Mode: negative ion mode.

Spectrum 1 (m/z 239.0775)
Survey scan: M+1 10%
strong (>30%): 59.013 [C2H3O2-] 71.013 [C3H3O2-]
medium (5-30%): 85.032 89.023 [C3H5O3-] 101.028
weak (<5%): 41.003 [C2HO-] 43.024 73.033 88.042 113.025
Result: Composition C8H15O8-; not identified further. Confidence 0.99. tR 5.6 min.
Possible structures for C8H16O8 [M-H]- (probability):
2-(2,2-dihydroxyethoxy)-6-(hydroxymethyl)oxane-3,4,5-triol, OCC1OC(OCC(O)O)C(O)C(O)C1O: 11%
glycero-galacto-Octulose, OCC(O)C1OC(O)(CO)C(O)C(O)C1O: 6%
2-(1,2-dihydroxyethoxy)-6-(hydroxymethyl)oxane-3,4,5-triol, OCC(O)OC1OC(CO)C(O)C(O)C1O: 5%
6-(1,2,3-trihydroxypropyl)oxane-2,3,4,5-tetrol, OCC(O)C(O)C1OC(O)C(O)C(O)C1O: 4%
not listed: 74%

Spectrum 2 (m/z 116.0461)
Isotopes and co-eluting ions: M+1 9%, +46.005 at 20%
strong (>30%): 40.009 74.025 [C2H4NO2-]
medium (5-30%): 41.015 55.028 [C2H3N2-] 55.035
Result: Composition C3H6N3O2-; not identified further. Likely class: Carboxylic acids and derivatives. Confidence 1.00. tR 5.7 min.

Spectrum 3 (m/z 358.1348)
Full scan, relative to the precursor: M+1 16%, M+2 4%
strong (>30%): 59.014 [C2H3O2-] 74.026 [C2H4NO2-] 89.023 [C3H5O3-] 118.049 [C4H8NO3-] 149.046 [C5H9O5-]
medium (5-30%): 71.013 [C3H3O2-] 101.024 [C4H5O3-] 113.026 119.035 [C4H7O4-] 131.037
Result: Composition C12H24NO11-; not identified further. Confidence 0.91. tR 5.7 min.

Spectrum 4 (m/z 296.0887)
strong (>30%): 74.027 100.019 118.052 [C4H8NO3-] 155.046 [C6H7N2O3-]
medium (5-30%): 93.044 [C5H5N2-] 109.039 [C5H5N2O-] 137.033 144.052
weak (<5%): 44.999 [CHO2-] 72.991
Result: Composition C12H14N3O6-; not identified further. This ion alone may not settle the call. Confidence 0.96. tR 5.7 min.

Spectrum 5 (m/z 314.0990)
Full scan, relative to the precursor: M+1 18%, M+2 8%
strong (>30%): 74.026 [C2H4NO2-] 82.043 99.007 118.054 182.054
medium (5-30%): 61.989 110.984 138.066 [C6H8N3O-] 164.041 173.091 [C7H13N2O3-]
Result: Composition C12H16N3O7-; not identified further. Likely class: Purine nucleosides. Confidence 0.99. tR 5.7 min.

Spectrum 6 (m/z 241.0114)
strong (>30%): 74.025 78.958 [O3P-]
medium (5-30%): 96.972 120.968 [C2H2O4P-] 120.979
weak (<5%): 62.958 72.009
Result: Likely formula C6H11O8P ([M-H]-, ion C6H10O8P-). Confidence 0.93. tR 5.7 min.
Possible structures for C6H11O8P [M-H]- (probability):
O=P1(O)OC2OC(C(O)CO)C(O)C2O1: 16%
Inositol cyclic phosphate, O=P1(O)OC2C(O)C(O)C(O)C(O)C2O1: 10%
O=P1(O)OC2OC(CO)C(O)C(O)C2O1: 6%
not listed: 68%

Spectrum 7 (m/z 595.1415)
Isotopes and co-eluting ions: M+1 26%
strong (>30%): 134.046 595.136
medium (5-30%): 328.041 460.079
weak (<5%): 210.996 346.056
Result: Likely formula C20H25N10O10P ([M-H]-, ion C20H24N10O10P-). Likely class: Purine nucleotides. Confidence 0.98. tR 5.7 min.
Possible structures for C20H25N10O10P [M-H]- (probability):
Nc1ncnc2c1ncn2C1OC(COP(=O)(O)OC2C(CO)OC(n3cnc4c(N)ncnc43)C2O)C(O)C1O: 43%
Nc1ncnc2c1ncn2C1OC(COP(=O)(O)OC2C(O)C(CO)OC2n2cnc3c(N)ncnc32)C(O)C1O: 10%
COC1OC(n2cnc3c(N)ncnc32)C(O)C1OP(=O)(O)OCC1OC(n2cnc3c(N)ncnc32)C(O)C1O: 9%
Nc1ncnc2c1ncn2C1OC(CO)C(OP(=O)(O)OC2C(CO)OC(n3cnc4c(N)ncnc43)C2O)C1O: 6%
Nc1ncnc2c1ncn2C1OC(COP(=O)(O)OCC2OC(n3cnc4c(N)ncnc43)C(O)C2O)C(O)C1O: 4%
not listed: 28%

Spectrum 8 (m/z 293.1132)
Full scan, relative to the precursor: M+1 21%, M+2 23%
strong (>30%): 127.051 [C5H7N2O2-] 128.033 [C5H6NO3-] 164.068
medium (5-30%): 72.011 74.027 91.053 109.038 118.048 147.044 [C9H7O2-] 213.104 [C13H13N2O-]
Result: C14H18N2O5, [M-H]-: Glutamylphenylalanine or an isomer (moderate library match). NC(CCC(=O)NC(Cc1ccccc1)C(=O)O)C(=O)O. tR 5.7 min.

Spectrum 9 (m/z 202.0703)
strong (>30%): 72.046 [C3H6NO-] 74.025 [C2H4NO2-] 96.045 [C5H6NO-] 118.051 140.036 [C6H6NO3-]
medium (5-30%): 44.997 58.030 69.034 98.059 112.039 [C5H6NO2-]
Result: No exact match. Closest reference: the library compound, CC(=O)NC(C(=O)O)C(C)O ([M-H]- 160.0615), shifted by +42.0106 (+C2H2O). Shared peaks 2, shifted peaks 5. Formula C8H13NO5, [M-H]-. The formula is firmer than the structure. tR 5.9 min.

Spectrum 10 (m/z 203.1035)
strong (>30%): 61.989
medium (5-30%): 74.026 [C2H4NO2-]
weak (<5%): 118.057
Result: Composition C8H15N2O4-; not identified further. Likely class: Carboxylic acids and derivatives. Confidence 0.97. tR 5.9 min.

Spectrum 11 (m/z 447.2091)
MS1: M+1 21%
strong (>30%): 130.086 [C6H12NO2-] 327.166
medium (5-30%): 113.035 [C4H5N2O2-] 196.072 [C8H10N3O3-] 227.109 [C15H15O2-] 244.133 303.066 447.208 [C18H31N4O9- (precursor)]
weak (<5%): 61.992 74.027
Result: Likely formula C18H32N4O9 ([M-H]-, ion C18H31N4O9-). Confidence 0.95. tR 5.9 min.
Possible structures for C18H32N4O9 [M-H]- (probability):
CC(=O)NC1C(NC(=O)CC(N)C(=O)NC(CC(C)C)C(=O)O)OC(CO)C(O)C1O (in silico): 9%
CCC(C)C(NC(=O)C(N)CC(=O)NC1OC(CO)C(O)C(O)C1NC(C)=O)C(=O)O (in silico): 4%
not listed: 87%

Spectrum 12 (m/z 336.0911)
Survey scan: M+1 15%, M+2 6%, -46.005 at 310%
strong (>30%): 195.051 [C6H11O7-]
medium (5-30%): 75.008 [C2H3O3-] 99.013 129.021 177.044
weak (<5%): 44.997 [CHO2-] 72.995 [C2HO3-] 78.956 89.025 [C3H5O3-] 148.020
Result: Composition C12H18NO10-; not identified further. Likely class: Carboxylic acids and derivatives. This ion alone may not settle the call. Confidence 0.92. tR 6.0 min.

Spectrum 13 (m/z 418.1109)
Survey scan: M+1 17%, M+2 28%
strong (>30%): 179.056 [C6H11O6-]
medium (5-30%): 89.027 101.021 119.036 [C4H7O4-] 149.046 161.044 [C6H9O5-] 195.045 221.062 263.076
weak (<5%): 59.011
Result: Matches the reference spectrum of Gal.beta.1-4GlcNAc. Formula C14H25NO11, ion [M+Cl]-, structure CC(=O)NC1C(O)OC(CO)C(OC2OC(CO)C(O)C(O)C2O)C1O. No standard was run, so an isomer is possible. tR 6.0 min.

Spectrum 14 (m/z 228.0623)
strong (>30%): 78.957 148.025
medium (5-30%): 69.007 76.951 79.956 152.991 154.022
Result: Unassigned. tR 6.0 min.

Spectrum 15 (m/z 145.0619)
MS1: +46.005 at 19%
strong (>30%): 41.999 [CNO-] 74.024 [C2H4NO2-]
medium (5-30%): 56.999 58.031 [C2H4NO-] 70.029 82.027 84.045 [C4H6NO-] 109.036 127.053 [C5H7N2O2-]
Result: Tentative: Glutamine (C5H10N2O3, [M-H]-), N=C(O)CCC(N)C(=O)O, or a close isomer. Alternative with the same formula: Ala-gly (CC(N)C(O)=NCC(=O)O). tR 6.1 min.

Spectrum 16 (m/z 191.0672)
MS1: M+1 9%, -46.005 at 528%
strong (>30%): 74.025 [C2H4NO2-] 87.057 [C3H7N2O-] 115.047 131.040
Result: Composition C6H11N2O5-; not identified further. This ion alone may not settle the call. Confidence 0.93. tR 6.1 min.

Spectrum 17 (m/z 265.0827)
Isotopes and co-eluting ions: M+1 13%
strong (>30%): 61.988 92.050 [C6H6N-] 96.960 135.056 [C7H7N2O-] 136.041 [C7H6NO2-] 177.098 221.093 [C11H13N2O3-]
medium (5-30%): 41.995 203.076 247.073 [C12H11N2O4-]
Result: Composition C12H13N2O5-; not identified further. Confidence 0.95. tR 6.1 min.

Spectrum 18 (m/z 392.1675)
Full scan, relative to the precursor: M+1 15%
strong (>30%): 171.078 [C7H11N2O3-]
medium (5-30%): 59.014 [C2H3O2-] 72.045 [C3H6NO-] 88.039 [C3H6NO2-] 89.027 100.042 [C4H6NO2-] 101.025 [C4H5O3-] 119.036 [C4H7O4-] 127.088 [C6H11N2O-] 392.170 [C15H26N3O9- (precursor)]
Result: Likely formula C15H27N3O9 ([M-H]-, ion C15H26N3O9-). Likely class: Organooxygen compounds. Confidence 0.99. tR 6.1 min.
Possible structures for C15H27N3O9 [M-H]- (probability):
CC(=O)NC1C(OC(C)C(N)C(=O)NC(C)C(=O)O)OC(CO)C(O)C1O (in silico): 9%
CC(=O)NC1C(OC(C)C(NC(=O)C(C)N)C(=O)O)OC(CO)C(O)C1O (in silico): 5%
not listed: 86%

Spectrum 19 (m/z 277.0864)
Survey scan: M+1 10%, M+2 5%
strong (>30%): 46.997 [CH3S-] 128.037 [C5H6NO3-] 148.041 [C8H6NO2-]
medium (5-30%): 74.024 [C2H4NO2-] 82.029 [C4H4NO-] 84.043 100.040 [C4H6NO2-] 112.038 167.081 [C8H11N2O2-] 197.071
Result: Composition C10H17N2O5S-; not identified further. Likely class: Carboxylic acids and derivatives. Confidence 0.99. tR 6.1 min.

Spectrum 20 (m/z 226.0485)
strong (>30%): 78.958 [O3P-]
medium (5-30%): 96.971 [H2O4P-] 152.991 153.002 171.005 [C3H8O6P-]
weak (<5%): 62.964 152.008
Result: Likely formula C6H14NO6P ([M-H]-, ion C6H13NO6P-). Likely class: Glycerophospholipids. Confidence 0.98. tR 6.2 min.

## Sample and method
Source: Homo sapiens
Mass spectrometer: ABI Sciex 6600 TripleTOF
This injection: genotype: circLARP2 knockout; material: Cultured cells; strain: PLC/PRF/5 (PLC) hepatocellular carcinoma cell line; chromatography: HILIC; ACQUITY UPLC BEH Amide (100 x 2.1mm,1.7um)
Project: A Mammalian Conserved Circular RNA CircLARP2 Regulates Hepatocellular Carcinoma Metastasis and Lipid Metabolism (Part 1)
